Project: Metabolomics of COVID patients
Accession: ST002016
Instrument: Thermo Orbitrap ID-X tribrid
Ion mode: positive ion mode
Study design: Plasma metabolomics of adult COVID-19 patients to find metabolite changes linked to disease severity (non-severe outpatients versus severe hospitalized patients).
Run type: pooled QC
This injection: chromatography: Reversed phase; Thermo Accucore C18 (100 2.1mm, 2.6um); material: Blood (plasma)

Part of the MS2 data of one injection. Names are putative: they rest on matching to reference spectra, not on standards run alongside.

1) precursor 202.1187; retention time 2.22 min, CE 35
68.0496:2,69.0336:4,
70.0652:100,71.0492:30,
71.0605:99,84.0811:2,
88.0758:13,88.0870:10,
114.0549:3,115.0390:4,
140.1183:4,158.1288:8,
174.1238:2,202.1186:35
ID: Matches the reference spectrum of 2-Oxo-5-(3,3-dimethylguanidine-1-yl)pentanoic acid. Formula C8H15N3O3, ion [M+H]+, structure CN(C)C(=N)NCCCC(=O)C(=O)O.
Fragment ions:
- 202.1186 precursor
- 174.1238 C7H16N3O2+ (loss of CO)
- 158.1288 C7H16N3O+ (loss of CO2)
- 140.1183 C7H14N3+ (loss of CH2O3)
- 115.0390 C5H7O3+ from *CCCC(=O)C(=O)O
- 114.0549 C5H8NO2+ (loss of C3H8N2O)
- 88.0870 C3H10N3+
- 71.0605 C3H7N2+
- 70.0652 C4H8N+
- 69.0336 C4H5O+

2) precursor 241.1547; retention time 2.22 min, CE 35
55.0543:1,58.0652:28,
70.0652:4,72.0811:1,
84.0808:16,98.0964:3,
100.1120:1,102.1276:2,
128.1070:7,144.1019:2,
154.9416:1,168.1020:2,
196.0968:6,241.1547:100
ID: The ion is C12H21N2O3+. Likely class: Carboxylic acids and derivatives.
Candidates, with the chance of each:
- 30% N,N-dimethyl-prolyl-proline, C[N+]1(C)CCCC1C(=O)N1CCCC1C(=O)O as [M]+
- 3% CN(C)CCC=CC(=O)N1CCCC1C(=O)O as [M+H]+ (in silico)
- 67% other
Fragment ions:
- 241.1547 precursor
- 196.0968 C10H14NO3+ (loss of C2H7N)
- 168.1020 C9H14NO2+ (loss of C3H7NO)
- 144.1019 C7H14NO2+ (loss of C5H7NO)
- 128.1070 C7H14NO+
- 102.1276 C6H16N+
- 98.0964 C6H12N+
- 84.0808 C5H10N+
- 70.0652 C4H8N+
- 58.0652 C3H8N+

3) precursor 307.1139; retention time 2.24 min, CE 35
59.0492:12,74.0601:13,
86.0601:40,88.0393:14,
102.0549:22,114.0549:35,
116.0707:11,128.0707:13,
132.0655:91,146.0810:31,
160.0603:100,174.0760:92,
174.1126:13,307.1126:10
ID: Likely formula C11H18N2O8 ([M+H]+, ion C11H19N2O8+). Likely class: Carboxylic acids and derivatives.
Candidates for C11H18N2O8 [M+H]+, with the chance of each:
- 14% CC(C(=O)O)N(CCN(CC(=O)O)CC(=O)O)CC(=O)O
- 4% COC(=O)CN(CCN(CC(=O)O)CC(=O)O)CC(=O)O (in silico)
- 3% CC(CN(CC(=O)O)CC(=O)O)N(CC(=O)O)CC(=O)O
- 79% other
Fragment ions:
- 307.1126 precursor
- 174.1126 C8H16NO3+
- 174.0760 C7H12NO4+
- 160.0603 C6H10NO4+
- 146.0810 C6H12NO3+
- 132.0655 C5H10NO3+
- 128.0707 C6H10NO2+
- 116.0707 C5H10NO2+
- 114.0549 C5H8NO2+
- 102.0549 C4H8NO2+
- 88.0393 C3H6NO2+
- 86.0601 C4H8NO+
- 74.0601 C3H8NO+
- 59.0492 C3H7O+

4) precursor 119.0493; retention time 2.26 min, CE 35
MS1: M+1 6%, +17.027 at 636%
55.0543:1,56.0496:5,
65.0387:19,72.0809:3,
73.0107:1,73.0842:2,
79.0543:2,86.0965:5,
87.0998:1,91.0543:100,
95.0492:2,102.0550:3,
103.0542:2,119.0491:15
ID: The ion is C8H7O+. Possibly formed in the source.
Fragment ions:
- 119.0491 precursor
- 91.0543 C7H7+ (loss of CO)
- 65.0387 C5H5+ (loss of C3H2O)

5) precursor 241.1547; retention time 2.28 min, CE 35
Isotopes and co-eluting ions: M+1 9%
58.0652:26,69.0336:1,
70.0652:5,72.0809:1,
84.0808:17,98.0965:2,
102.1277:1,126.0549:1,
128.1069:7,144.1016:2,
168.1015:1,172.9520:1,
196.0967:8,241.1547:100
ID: The ion is C12H21N2O3+. Likely class: Carboxylic acids and derivatives.
Candidates, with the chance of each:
- 30% N,N-dimethyl-prolyl-proline, C[N+]1(C)CCCC1C(=O)N1CCCC1C(=O)O as [M]+
- 3% CN(C)CCC=CC(=O)N1CCCC1C(=O)O as [M+H]+ (in silico)
- 67% other
Fragment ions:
- 241.1547 precursor
- 196.0967 C10H14NO3+ (loss of C2H7N)
- 168.1015 C9H14NO2+ (loss of C3H7NO)
- 144.1016 C7H14NO2+ (loss of C5H7NO)
- 128.1069 C7H14NO+
- 102.1277 C6H16N+
- 98.0965 C6H12N+
- 84.0808 C5H10N+
- 72.0809 C4H10N+
- 70.0652 C4H8N+
- 69.0336 C4H5O+
- 58.0652 C3H8N+

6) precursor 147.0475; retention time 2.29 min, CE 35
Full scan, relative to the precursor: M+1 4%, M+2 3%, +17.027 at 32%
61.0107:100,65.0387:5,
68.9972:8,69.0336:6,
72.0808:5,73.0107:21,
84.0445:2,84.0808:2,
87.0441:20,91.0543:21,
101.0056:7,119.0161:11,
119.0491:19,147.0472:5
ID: The ion is C6H11O2S+. Another ion of the same compound would help confirm this.
Fragment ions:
- 147.0472 precursor
- 119.0161 C4H7O2S+ (loss of C2H4)
- 101.0056 C4H5OS+ (loss of C2H6O)
- 87.0441 C4H7O2+ (loss of C2H4S)
- 73.0107 C3H5S+ (loss of C3H6O2)
- 69.0336 C4H5O+ (loss of C2H6OS)
- 68.9972 C3HO2+ (loss of C3H10S)
- 65.0387 C5H5+ (loss of CH6O2S)
- 61.0107 C2H5S+ (loss of C4H6O2)

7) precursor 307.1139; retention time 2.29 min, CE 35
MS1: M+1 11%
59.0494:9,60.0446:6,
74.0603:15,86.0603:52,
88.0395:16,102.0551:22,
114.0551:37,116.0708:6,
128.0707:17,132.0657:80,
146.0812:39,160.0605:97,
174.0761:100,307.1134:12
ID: Likely formula C11H18N2O8 ([M+H]+, ion C11H19N2O8+). Likely class: Carboxylic acids and derivatives.
Candidates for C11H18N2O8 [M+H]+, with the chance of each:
- 14% CC(C(=O)O)N(CCN(CC(=O)O)CC(=O)O)CC(=O)O
- 4% COC(=O)CN(CCN(CC(=O)O)CC(=O)O)CC(=O)O (in silico)
- 3% CC(CN(CC(=O)O)CC(=O)O)N(CC(=O)O)CC(=O)O
- 79% other
Fragment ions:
- 307.1134 precursor
- 174.0761 C7H12NO4+
- 160.0605 C6H10NO4+
- 146.0812 C6H12NO3+
- 132.0657 C5H10NO3+
- 128.0707 C6H10NO2+
- 116.0708 C5H10NO2+
- 114.0551 C5H8NO2+
- 102.0551 C4H8NO2+
- 88.0395 C3H6NO2+
- 86.0603 C4H8NO+
- 74.0603 C3H8NO+
- 60.0446 C2H6NO+
- 59.0494 C3H7O+

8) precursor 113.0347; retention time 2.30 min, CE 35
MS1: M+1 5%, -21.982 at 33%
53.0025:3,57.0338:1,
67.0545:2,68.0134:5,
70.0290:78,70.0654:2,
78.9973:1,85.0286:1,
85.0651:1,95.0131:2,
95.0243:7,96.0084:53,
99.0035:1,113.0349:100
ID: The ion is C4H5N2O2+. Likely class: Diazines.
Fragment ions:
- 113.0349 precursor
- 96.0084 C4H2NO2+ (loss of NH3)
- 95.0243 C4H3N2O+ (loss of H2O)
- 70.0290 C3H4NO+ (loss of HNCO)
- 68.0134 C3H2NO+ (loss of CH3NO)

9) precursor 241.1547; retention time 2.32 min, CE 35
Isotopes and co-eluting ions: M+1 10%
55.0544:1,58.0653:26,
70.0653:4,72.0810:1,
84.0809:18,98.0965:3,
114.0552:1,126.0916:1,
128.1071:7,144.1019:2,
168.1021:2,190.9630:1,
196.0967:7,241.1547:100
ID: The ion is C12H21N2O3+. Likely class: Carboxylic acids and derivatives.
Candidates, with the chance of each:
- 30% N,N-dimethyl-prolyl-proline, C[N+]1(C)CCCC1C(=O)N1CCCC1C(=O)O as [M]+
- 3% CN(C)CCC=CC(=O)N1CCCC1C(=O)O as [M+H]+ (in silico)
- 67% other
Fragment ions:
- 241.1547 precursor
- 196.0967 C10H14NO3+ (loss of C2H7N)
- 168.1021 C9H14NO2+ (loss of C3H7NO)
- 144.1019 C7H14NO2+ (loss of C5H7NO)
- 128.1071 C7H14NO+
- 126.0916 C7H12NO+
- 98.0965 C6H12N+
- 84.0809 C5H10N+
- 70.0653 C4H8N+
- 58.0653 C3H8N+

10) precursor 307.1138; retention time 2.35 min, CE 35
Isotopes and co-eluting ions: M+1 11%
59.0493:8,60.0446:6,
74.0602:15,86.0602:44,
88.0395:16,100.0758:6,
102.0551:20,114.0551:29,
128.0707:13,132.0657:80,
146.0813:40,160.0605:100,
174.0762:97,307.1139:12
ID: Likely formula C11H18N2O8 ([M+H]+, ion C11H19N2O8+). Likely class: Carboxylic acids and derivatives.
Candidates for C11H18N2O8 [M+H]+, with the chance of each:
- 14% CC(C(=O)O)N(CCN(CC(=O)O)CC(=O)O)CC(=O)O
- 4% COC(=O)CN(CCN(CC(=O)O)CC(=O)O)CC(=O)O (in silico)
- 3% CC(CN(CC(=O)O)CC(=O)O)N(CC(=O)O)CC(=O)O
- 79% other
Fragment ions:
- 307.1139 precursor
- 174.0762 C7H12NO4+
- 160.0605 C6H10NO4+
- 146.0813 C6H12NO3+
- 132.0657 C5H10NO3+
- 128.0707 C6H10NO2+
- 114.0551 C5H8NO2+
- 102.0551 C4H8NO2+
- 100.0758 C5H10NO+
- 88.0395 C3H6NO2+
- 86.0602 C4H8NO+
- 74.0602 C3H8NO+
- 60.0446 C2H6NO+
- 59.0493 C3H7O+

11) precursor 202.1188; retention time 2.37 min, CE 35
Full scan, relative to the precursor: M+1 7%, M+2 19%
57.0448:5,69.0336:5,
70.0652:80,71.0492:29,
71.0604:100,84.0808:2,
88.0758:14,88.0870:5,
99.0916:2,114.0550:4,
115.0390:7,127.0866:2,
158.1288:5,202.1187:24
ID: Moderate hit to 2-Oxo-5-(3,3-dimethylguanidine-1-yl)pentanoic acid, CN(C)C(=N)NCCCC(=O)C(=O)O; C8H15N3O3 as [M+H]+. The formula is firmer than the structure.
Fragment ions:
- 202.1187 precursor
- 158.1288 C7H16N3O+ (loss of CO2)
- 115.0390 C5H7O3+ (loss of C3H9N3)
- 114.0550 C5H8NO2+ (loss of C3H8N2O)
- 88.0870 C3H10N3+
- 71.0604 C3H7N2+
- 70.0652 C4H8N+
- 69.0336 C4H5O+

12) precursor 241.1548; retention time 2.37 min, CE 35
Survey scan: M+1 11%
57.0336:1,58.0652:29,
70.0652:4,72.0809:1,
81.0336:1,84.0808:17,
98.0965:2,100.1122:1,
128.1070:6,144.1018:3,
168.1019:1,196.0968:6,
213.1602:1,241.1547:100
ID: The ion is C12H21N2O3+. Likely class: Carboxylic acids and derivatives.
Candidates, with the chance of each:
- 30% N,N-dimethyl-prolyl-proline, C[N+]1(C)CCCC1C(=O)N1CCCC1C(=O)O as [M]+
- 3% CN(C)CCC=CC(=O)N1CCCC1C(=O)O as [M+H]+ (in silico)
- 67% other
Fragment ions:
- 241.1547 precursor
- 196.0968 C10H14NO3+ (loss of C2H7N)
- 168.1019 C9H14NO2+ (loss of C3H7NO)
- 144.1018 C7H14NO2+ (loss of C5H7NO)
- 128.1070 C7H14NO+
- 98.0965 C6H12N+
- 84.0808 C5H10N+
- 70.0652 C4H8N+
- 58.0652 C3H8N+

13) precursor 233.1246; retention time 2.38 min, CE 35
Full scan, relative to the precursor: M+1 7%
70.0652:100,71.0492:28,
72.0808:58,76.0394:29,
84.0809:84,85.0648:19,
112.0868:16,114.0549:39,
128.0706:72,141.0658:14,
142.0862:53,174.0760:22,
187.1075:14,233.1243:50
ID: Likely formula C8H16N4O4 ([M+H]+, ion C8H17N4O4+).
Candidates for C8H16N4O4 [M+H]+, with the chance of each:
- 39% COC(=O)NC(CCCN=C(N)N)C(=O)O
- 61% other
Fragment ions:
- 233.1243 precursor
- 174.0760 C7H12NO4+ (loss of CH5N3)
- 142.0862 C7H12NO2+ (loss of CH5N3O2)
- 141.0658 C6H9N2O2+ (loss of C2H8N2O2)
- 128.0706 C6H10NO2+
- 114.0549 C5H8NO2+
- 112.0868 C5H10N3+
- 85.0648 C5H9O+
- 84.0809 C5H10N+
- 76.0394 C2H6NO2+
- 72.0808 C4H10N+
- 71.0492 C4H7O+
- 70.0652 C4H8N+

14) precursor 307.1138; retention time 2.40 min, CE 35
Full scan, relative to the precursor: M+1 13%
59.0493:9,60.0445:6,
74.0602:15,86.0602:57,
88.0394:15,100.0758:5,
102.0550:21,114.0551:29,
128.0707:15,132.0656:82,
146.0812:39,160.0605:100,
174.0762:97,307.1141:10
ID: Likely formula C11H18N2O8 ([M+H]+, ion C11H19N2O8+). Likely class: Carboxylic acids and derivatives.
Candidates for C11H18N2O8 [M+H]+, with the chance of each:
- 14% CC(C(=O)O)N(CCN(CC(=O)O)CC(=O)O)CC(=O)O
- 4% COC(=O)CN(CCN(CC(=O)O)CC(=O)O)CC(=O)O (in silico)
- 3% CC(CN(CC(=O)O)CC(=O)O)N(CC(=O)O)CC(=O)O
- 79% other
Fragment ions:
- 307.1141 precursor
- 174.0762 C7H12NO4+
- 160.0605 C6H10NO4+
- 146.0812 C6H12NO3+
- 132.0656 C5H10NO3+
- 128.0707 C6H10NO2+
- 114.0551 C5H8NO2+
- 102.0550 C4H8NO2+
- 100.0758 C5H10NO+
- 88.0394 C3H6NO2+
- 86.0602 C4H8NO+
- 74.0602 C3H8NO+
- 60.0445 C2H6NO+
- 59.0493 C3H7O+

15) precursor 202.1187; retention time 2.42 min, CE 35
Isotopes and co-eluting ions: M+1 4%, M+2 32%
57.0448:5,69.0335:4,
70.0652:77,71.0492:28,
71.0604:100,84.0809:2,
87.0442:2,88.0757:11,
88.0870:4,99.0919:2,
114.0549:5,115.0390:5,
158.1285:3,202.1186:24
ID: C8H15N3O3, [M+H]+: 2-Oxo-5-(3,3-dimethylguanidine-1-yl)pentanoic acid or an isomer (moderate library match). CN(C)C(=N)NCCCC(=O)C(=O)O.
Fragment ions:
- 202.1186 precursor
- 158.1285 C7H16N3O+ (loss of CO2)
- 115.0390 C5H7O3+ (loss of C3H9N3)
- 114.0549 C5H8NO2+ (loss of C3H8N2O)
- 88.0870 C3H10N3+
- 71.0604 C3H7N2+
- 70.0652 C4H8N+
- 69.0335 C4H5O+

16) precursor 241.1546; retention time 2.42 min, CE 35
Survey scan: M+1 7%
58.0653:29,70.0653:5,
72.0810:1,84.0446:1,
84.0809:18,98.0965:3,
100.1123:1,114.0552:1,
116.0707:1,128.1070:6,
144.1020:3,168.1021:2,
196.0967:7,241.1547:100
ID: The ion is C12H21N2O3+. Likely class: Carboxylic acids and derivatives.
Candidates, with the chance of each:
- 30% N,N-dimethyl-prolyl-proline, C[N+]1(C)CCCC1C(=O)N1CCCC1C(=O)O as [M]+
- 3% CN(C)CCC=CC(=O)N1CCCC1C(=O)O as [M+H]+ (in silico)
- 67% other
Fragment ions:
- 241.1547 precursor
- 196.0967 C10H14NO3+ (loss of C2H7N)
- 168.1021 C9H14NO2+ (loss of C3H7NO)
- 144.1020 C7H14NO2+ (loss of C5H7NO)
- 128.1070 C7H14NO+
- 98.0965 C6H12N+
- 84.0809 C5H10N+
- 70.0653 C4H8N+
- 58.0653 C3H8N+

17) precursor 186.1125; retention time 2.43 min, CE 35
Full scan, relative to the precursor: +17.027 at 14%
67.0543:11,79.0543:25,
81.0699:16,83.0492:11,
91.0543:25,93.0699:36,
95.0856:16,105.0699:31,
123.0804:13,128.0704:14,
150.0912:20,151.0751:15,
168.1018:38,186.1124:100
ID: The ion is C9H16NO3+.
Fragment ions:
- 186.1124 precursor
- 168.1018 C9H14NO2+ (loss of H2O)
- 151.0751 C9H11O2+ (loss of H2O + NH3)
- 150.0912 C9H12NO+ (loss of 2 H2O)
- 128.0704 C6H10NO2+ (loss of C3H6O)
- 123.0804 C8H11O+ (loss of CH5NO2)
- 105.0699 C8H9+ (loss of CH7NO3)
- 95.0856 C7H11+ (loss of C2H5NO3)
- 93.0699 C7H9+ (loss of C2H7NO3)
- 91.0543 C7H7+ (loss of C2H9NO3)
- 83.0492 C5H7O+
- 81.0699 C6H9+
- 79.0543 C6H7+
- 67.0543 C5H7+

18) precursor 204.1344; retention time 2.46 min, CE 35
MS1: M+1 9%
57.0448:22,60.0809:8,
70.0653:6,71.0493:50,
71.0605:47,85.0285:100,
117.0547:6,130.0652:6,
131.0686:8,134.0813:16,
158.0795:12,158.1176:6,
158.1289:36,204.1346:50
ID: Likely formula C8H17N3O3 ([M+H]+, ion C8H18N3O3+).
Candidates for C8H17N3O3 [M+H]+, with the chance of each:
- 19% CN=C(NC)NCCCC(O)C(=O)O (in silico)
- 81% other
Fragment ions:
- 204.1346 precursor
- 158.1289 C7H16N3O+ (loss of CH2O2)
- 134.0813 C5H12NO3+ (loss of C3H6N2)
- 117.0547 C5H9O3+ (loss of C3H9N3)
- 85.0285 C4H5O2+
- 71.0605 C3H7N2+
- 71.0493 C4H7O+
- 70.0653 C4H8N+
- 60.0809 C3H10N+
- 57.0448 C2H5N2+

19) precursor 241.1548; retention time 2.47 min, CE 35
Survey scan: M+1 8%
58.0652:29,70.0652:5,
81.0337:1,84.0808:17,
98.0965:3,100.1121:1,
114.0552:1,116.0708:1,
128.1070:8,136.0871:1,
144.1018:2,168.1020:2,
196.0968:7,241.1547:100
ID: The ion is C12H21N2O3+.
Candidates, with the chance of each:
- 30% N,N-dimethyl-prolyl-proline, C[N+]1(C)CCCC1C(=O)N1CCCC1C(=O)O as [M]+
- 3% CN(C)CCC=CC(=O)N1CCCC1C(=O)O as [M+H]+ (in silico)
- 67% other
Fragment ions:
- 241.1547 precursor
- 196.0968 C10H14NO3+ (loss of C2H7N)
- 168.1020 C9H14NO2+ (loss of C3H7NO)
- 144.1018 C7H14NO2+ (loss of C5H7NO)
- 128.1070 C7H14NO+
- 114.0552 C5H8NO2+
- 98.0965 C6H12N+
- 84.0808 C5H10N+
- 70.0652 C4H8N+
- 58.0652 C3H8N+

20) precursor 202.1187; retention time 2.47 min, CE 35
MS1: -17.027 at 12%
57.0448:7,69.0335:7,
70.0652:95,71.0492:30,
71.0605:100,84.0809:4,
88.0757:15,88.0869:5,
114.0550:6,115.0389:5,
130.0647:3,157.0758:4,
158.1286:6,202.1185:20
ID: [M+H]+ of C8H15N3O3. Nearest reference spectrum 2-Oxo-5-(3,3-dimethylguanidine-1-yl)pentanoic acid, CN(C)C(=N)NCCCC(=O)C(=O)O; the fit is partial, so an isomer is as likely.
Fragment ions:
- 202.1185 precursor
- 158.1286 C7H16N3O+ (loss of CO2)
- 115.0389 C5H7O3+ (loss of C3H9N3)
- 114.0550 C5H8NO2+ (loss of C3H8N2O)
- 88.0869 C3H10N3+
- 71.0605 C3H7N2+
- 70.0652 C4H8N+
- 69.0335 C4H5O+
